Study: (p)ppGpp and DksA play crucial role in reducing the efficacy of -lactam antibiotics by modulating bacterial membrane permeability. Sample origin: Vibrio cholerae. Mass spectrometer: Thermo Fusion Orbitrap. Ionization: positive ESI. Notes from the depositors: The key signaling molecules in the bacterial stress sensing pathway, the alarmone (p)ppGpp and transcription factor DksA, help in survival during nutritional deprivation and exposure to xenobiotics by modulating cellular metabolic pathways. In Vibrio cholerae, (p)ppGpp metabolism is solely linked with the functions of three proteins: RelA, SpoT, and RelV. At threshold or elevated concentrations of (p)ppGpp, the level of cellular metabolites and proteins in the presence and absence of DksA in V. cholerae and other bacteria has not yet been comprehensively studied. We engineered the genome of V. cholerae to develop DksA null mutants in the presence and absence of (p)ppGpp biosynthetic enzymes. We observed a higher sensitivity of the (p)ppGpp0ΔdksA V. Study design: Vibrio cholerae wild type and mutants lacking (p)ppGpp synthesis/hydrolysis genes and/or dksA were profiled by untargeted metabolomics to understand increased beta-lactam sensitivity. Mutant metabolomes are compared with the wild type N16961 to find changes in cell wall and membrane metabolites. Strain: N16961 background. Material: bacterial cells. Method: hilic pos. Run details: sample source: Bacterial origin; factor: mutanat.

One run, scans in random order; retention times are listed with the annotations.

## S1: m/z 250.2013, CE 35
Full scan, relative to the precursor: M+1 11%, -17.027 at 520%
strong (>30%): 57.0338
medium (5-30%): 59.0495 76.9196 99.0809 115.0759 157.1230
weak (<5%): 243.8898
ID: Best ion formula, uncertain: C12H28NO4+. Confidence 0.67. RT 9 s.

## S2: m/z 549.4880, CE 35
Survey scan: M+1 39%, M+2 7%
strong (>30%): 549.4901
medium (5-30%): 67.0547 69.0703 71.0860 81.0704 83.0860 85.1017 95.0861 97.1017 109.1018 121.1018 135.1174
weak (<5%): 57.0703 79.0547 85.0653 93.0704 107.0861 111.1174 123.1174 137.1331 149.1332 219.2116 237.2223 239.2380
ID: Composition C35H65O4+; not identified further. Likely class: Glycerolipids. Confidence 1.00. RT 58 s.

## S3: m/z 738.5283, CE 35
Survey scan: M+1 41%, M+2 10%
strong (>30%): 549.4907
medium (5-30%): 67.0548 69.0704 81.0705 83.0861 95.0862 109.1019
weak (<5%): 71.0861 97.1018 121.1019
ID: Level 3: PG 32:1 | C38H73O10P | [M+NH4]+. RT 58 s.

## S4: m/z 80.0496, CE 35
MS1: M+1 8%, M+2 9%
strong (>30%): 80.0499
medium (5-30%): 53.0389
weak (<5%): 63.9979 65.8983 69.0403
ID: Composition C5H6N+; not identified further. Confidence 1.00. RT 23 s.

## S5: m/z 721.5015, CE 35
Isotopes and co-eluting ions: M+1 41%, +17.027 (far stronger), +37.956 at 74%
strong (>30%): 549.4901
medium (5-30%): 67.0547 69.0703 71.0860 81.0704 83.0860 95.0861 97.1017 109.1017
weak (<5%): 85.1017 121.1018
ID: Likely formula C38H73O10P ([M+H]+, ion C38H74O10P+). Likely class: Glycerophospholipids. Confidence 0.97. RT 59 s.

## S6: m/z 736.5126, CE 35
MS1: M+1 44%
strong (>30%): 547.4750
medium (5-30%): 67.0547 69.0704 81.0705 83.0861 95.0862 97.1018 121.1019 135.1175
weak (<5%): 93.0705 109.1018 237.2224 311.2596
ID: PG 32:2, C38H71O10P, [M+NH4]+; phosphatidylglycerol (or its isomer BMP) by its class-specific fragments. RT 58 s.

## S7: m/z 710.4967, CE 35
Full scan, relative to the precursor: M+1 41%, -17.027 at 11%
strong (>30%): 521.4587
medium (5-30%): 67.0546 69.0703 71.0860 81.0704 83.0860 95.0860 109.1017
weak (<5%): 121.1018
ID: Fragments are those of a phosphatidylglycerol (or its isomer BMP). Mass fits PG 30:1, C36H69O10P, as [M+NH4]+. RT 60 s.

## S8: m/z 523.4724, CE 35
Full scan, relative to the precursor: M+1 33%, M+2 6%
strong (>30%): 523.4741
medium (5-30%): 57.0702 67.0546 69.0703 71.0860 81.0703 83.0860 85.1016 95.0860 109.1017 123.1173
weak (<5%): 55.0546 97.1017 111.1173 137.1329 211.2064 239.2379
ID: Composition C33H63O4+; not identified further. Likely class: Glycerolipids. Confidence 1.00. RT 60 s.

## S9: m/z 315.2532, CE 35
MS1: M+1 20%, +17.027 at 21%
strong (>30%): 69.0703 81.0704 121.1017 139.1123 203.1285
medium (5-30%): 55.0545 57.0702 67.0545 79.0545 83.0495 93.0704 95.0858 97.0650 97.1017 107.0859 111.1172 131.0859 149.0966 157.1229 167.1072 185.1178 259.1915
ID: Level 2: Dibutyl sebacate | C18H34O4 | [M+H]+ | C(CCCCC(=O)OCCCC)CCCC(=O)OCCCC. Compound class: Lipids and lipid-like molecules / Fatty Acyls. RT 64 s.

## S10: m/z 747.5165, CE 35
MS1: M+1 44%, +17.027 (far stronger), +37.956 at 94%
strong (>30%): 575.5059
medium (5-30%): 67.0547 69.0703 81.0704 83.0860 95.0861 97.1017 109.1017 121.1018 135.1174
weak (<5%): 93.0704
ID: Best ion formula, uncertain: C40H76O10P+. RT 59 s.

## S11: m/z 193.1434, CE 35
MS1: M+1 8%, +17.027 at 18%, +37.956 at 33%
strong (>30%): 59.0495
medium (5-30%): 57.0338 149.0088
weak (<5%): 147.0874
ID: Composition C9H21O4+; not identified further. Confidence 0.98. RT 2 s.
Ranked candidates for C9H20O4 [M+H]+: 2-[2-(2-hydroxypropoxy)propoxy]propan-1-ol, CC(O)COC(C)COC(C)CO (0.11); something else (0.89)

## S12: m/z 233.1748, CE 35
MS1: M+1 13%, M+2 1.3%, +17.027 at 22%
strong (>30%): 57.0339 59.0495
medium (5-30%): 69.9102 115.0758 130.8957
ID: Likely formula C12H24O4 ([M+H]+, ion C12H25O4+). Confidence 0.92. RT 17 s.

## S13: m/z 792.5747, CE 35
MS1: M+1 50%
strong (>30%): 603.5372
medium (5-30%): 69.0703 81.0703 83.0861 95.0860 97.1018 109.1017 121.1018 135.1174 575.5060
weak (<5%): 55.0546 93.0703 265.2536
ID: PG 36:2, C42H79O10P, [M+NH4]+; phosphatidylglycerol (or its isomer BMP) by its class-specific fragments. RT 61 s.

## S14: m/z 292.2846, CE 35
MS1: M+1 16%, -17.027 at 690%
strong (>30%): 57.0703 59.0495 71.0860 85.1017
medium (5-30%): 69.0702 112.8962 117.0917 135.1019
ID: Likely formula C16H34O3 ([M+NH4]+, ion C16H38NO3+). Confidence 0.95. RT 2 s.

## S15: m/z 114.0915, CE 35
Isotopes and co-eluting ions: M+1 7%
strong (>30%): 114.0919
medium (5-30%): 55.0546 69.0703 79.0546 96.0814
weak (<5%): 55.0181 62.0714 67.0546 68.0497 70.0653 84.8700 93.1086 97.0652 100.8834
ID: Composition C6H12NO+; not identified further. Confidence 1.00. RT 12 s.

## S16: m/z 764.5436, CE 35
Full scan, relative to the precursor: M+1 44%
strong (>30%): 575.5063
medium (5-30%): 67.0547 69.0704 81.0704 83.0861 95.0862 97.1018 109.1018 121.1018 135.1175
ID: PG 34:2, C40H75O10P, [M+NH4]+; phosphatidylglycerol (or its isomer BMP) by its class-specific fragments. Sum composition; the individual chains are not resolved. RT 57 s.

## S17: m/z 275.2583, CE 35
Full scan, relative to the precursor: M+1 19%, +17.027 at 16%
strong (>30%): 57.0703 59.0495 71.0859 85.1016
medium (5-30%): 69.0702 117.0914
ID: Likely formula C16H34O3 ([M+H]+, ion C16H35O3+). Confidence 0.99. RT 6 s.
Ranked candidates for C16H34O3 [M+H]+: 1-(1-decoxypropan-2-yloxy)propan-2-ol, CCCCCCCCCCOCC(C)OCC(C)O (0.11); CC(C)CCCC(C)CCOCC(C)OCC(C)O (in silico) (0.08); something else (0.81)
